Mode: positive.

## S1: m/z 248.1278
42.0417:6 56.9639:6 67.0540:4[C5H7+] 68.0478:12 70.0662:14 74.0239:9[C2H4NO2+] 86.0960:20[C5H12N+] 87.0997:15 98.9837:5 99.0218:5 110.0226:6[C5H4NO2+] 115.0512:5 130.0631:5 130.9768:5 132.0433:5[C8H6NO+] 132.1001:12 133.0679:4 138.0565:8 144.0804:5[C10H10N+] 144.1005:14 156.0263:5 156.0803:16[C11H10N+ (C3H8O3 lost)] 160.0071:8 170.0975:8 172.9906:7 174.0941:5 184.1117:100[C13H14N+ (CH2O2 + H2O lost)] 186.9591:7 188.1061:36[C12H14NO+ (C2H4O2 lost)] 202.1233:4 204.0125:6 205.0671:6 207.9466:5 215.9921:5 220.0871:4 230.1170:96[C14H16NO2+ (H2O lost)]
Best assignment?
Composition C14H18NO3+; not identified further. RT = 351 s

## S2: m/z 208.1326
43.0546:11[C3H7+] 44.0501:5[C2H6N+] 53.0384:4 58.0656:26[C3H8N+] 59.0732:9 60.0814:58[C3H10N+] 72.0780:2 77.0378:5[C6H5+] 78.0337:8[C5H4N+] 79.0542:14[C6H7+] 81.0324:8[C5H5O+] 96.0789:4 99.9470:12 103.0549:100[C8H7+] 105.0703:6[C8H9+] 107.0505:56 115.0370:4 120.0821:3 120.9712:5 121.0756:6 122.0582:4 128.8926:4 131.0494:99[C9H7O+ (C3H11NO lost)] 133.9677:3 137.0893:8 138.0476:5 147.9837:64 149.0587:20[C9H9O2+ (C3H9N lost)] 149.0856:12 164.0741:3 168.0813:4 175.9792:60 177.9775:3 188.9055:4 205.9821:8 208.1329:55[C12H18NO2+ precursor]
Annotation?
Composition C12H18NO2+; not identified further. RT = 355 s

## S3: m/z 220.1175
41.0379:1 43.0186:15 45.0345:6 55.0547:2 57.0706:13[C4H9+] 59.0497:9[C3H7O+] 69.0711:4 70.0288:2[C3H4NO+] 72.0450:19[C3H6NO+] 74.0247:4 81.0702:2 83.0483:2[C5H7O+] 84.0812:1 85.0654:16[C5H9O+] 86.0964:3[C5H12N+] 90.0555:100[C3H8NO2+] 95.0499:6[C6H7O+] 98.0238:26[C4H4NO2+] 99.9483:2 102.9309:1 103.0761:6 104.0507:2 113.0602:4[C6H9O2+] 116.0342:7[C4H6NO3+] 124.0756:17[C7H10NO+ (C2H8O4 lost)] 131.0682:2 142.0857:8[C7H12NO2+ (C2H6O3 lost)] 145.9662:1 160.0960:3[C7H14NO3+ (C2H4O2 lost)] 166.0833:1 173.9624:1 174.1141:3 176.9603:2 184.0963:13[C9H14NO3+ (2 H2O lost)] 202.1062:12[C9H16NO4+ (H2O lost)] 220.1187:3[C9H18NO5+ precursor]
What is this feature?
[M+H]+, C9H17NO5, CC(C)(CO)C(O)C(=O)NCCC(=O)O, pantothenic acid [level 2] No standard was run, so an isomer is possible. Class: Organooxygen compounds. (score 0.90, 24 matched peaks). RT = 360 s

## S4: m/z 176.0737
42.0348:2 44.9803:11 53.0392:14[C4H5+] 55.0548:71[C4H7+] 56.0497:7[C3H6N+] 58.9958:100[C2H3S+] 61.0106:3 62.9818:1 70.0292:1 70.0655:7[C4H8N+] 71.0736:3 72.0816:82[C4H10N+] 73.0284:2 74.0071:20 76.0221:8[C2H6NS+] 79.0541:9[C6H7+ (CH7NO2S lost)] 82.0664:2 84.0818:2 85.0109:5[C4H5S+ (C3H9NO2 lost)] 86.9907:27[C3H3OS+ (C4H11NO lost)] 87.0266:81[C4H7S+ (C3H7NO2 lost)] 88.0372:2 94.0654:3 95.0623:1 96.0820:3 97.0869:1 101.0288:1 104.0543:2 105.0009:7[C3H5O2S+ (C4H9N lost)] 113.0422:7[C6H9S+ (CH5NO2 lost)] 116.9947:1 119.0748:1 120.0123:3 129.0445:1 130.0679:10[C6H12NS+ (CH2O2 lost)] 159.0460:3
Annotation?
Likely formula C7H13NO2S ([M+H]+, ion C7H14NO2S+). Class: Carboxylic acids and derivatives. RT = 362 s.
Ranked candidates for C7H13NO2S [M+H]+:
2-propan-2-yl-1,3-thiazolidine-4-carboxylic acid, CC(C)C1NC(C(=O)O)CS1: 0.30
5,6-dimethylthiomorpholine-3-carboxylic acid, CC1NC(C(=O)O)CSC1C: 0.10
CC1(C)CNC(C(=O)O)CS1 (in silico): 0.06
2-propyl-1,3-thiazolidine-4-carboxylic acid, CCCC1NC(C(=O)O)CS1: 0.03
something else: 0.51

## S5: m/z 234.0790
42.0350:29 56.0504:6 58.9950:34[C2H3S+] 61.0105:7[C2H5S+] 67.0556:7 70.0283:5[C3H4NO+] 70.0655:6[C4H8N+] 77.0049:7[C2H5OS+] 84.0814:100[C5H10N+] 84.9605:7 85.0659:6 86.0061:9[C3H4NS+] 86.9898:24[C3H3OS+] 87.0340:9 88.0399:29[C3H6NO2+] 89.0412:6 95.0529:5 96.0826:7 100.0222:15[C4H6NS+] 105.0003:33[C3H5O2S+] 109.0386:8 113.0587:6[C6H9O2+] 120.0789:11 126.0377:6[C6H8NS+] 130.0854:9[C6H12NO2+] 132.0121:11 142.0685:67[C7H12NS+ (C2H4O4 lost)] 148.9668:5 160.0049:9 160.9907:16[C5H5O4S+ (C4H11N lost)] 164.9622:8 170.0631:15[C8H12NOS+ (CH2O2 + H2O lost)] 188.0382:6 188.0738:51[C8H14NO2S+ (CH2O2 lost)] 202.9524:5 216.1209:6
Which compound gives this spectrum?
Likely formula C9H15NO4S ([M+H]+, ion C9H16NO4S+). Class: Carboxylic acids and derivatives. RT = 364 s.
Ranked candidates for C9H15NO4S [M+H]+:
CC(C)CC1(C(=O)O)NC(C(=O)O)CS1 (in silico): 0.17
CC(C)CC1NC(C(=O)O)C(C(=O)O)S1 (in silico): 0.04
something else: 0.79

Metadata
Sample origin: Homo sapiens
Acquired on: 6545 Q-TOF LC/MS
Data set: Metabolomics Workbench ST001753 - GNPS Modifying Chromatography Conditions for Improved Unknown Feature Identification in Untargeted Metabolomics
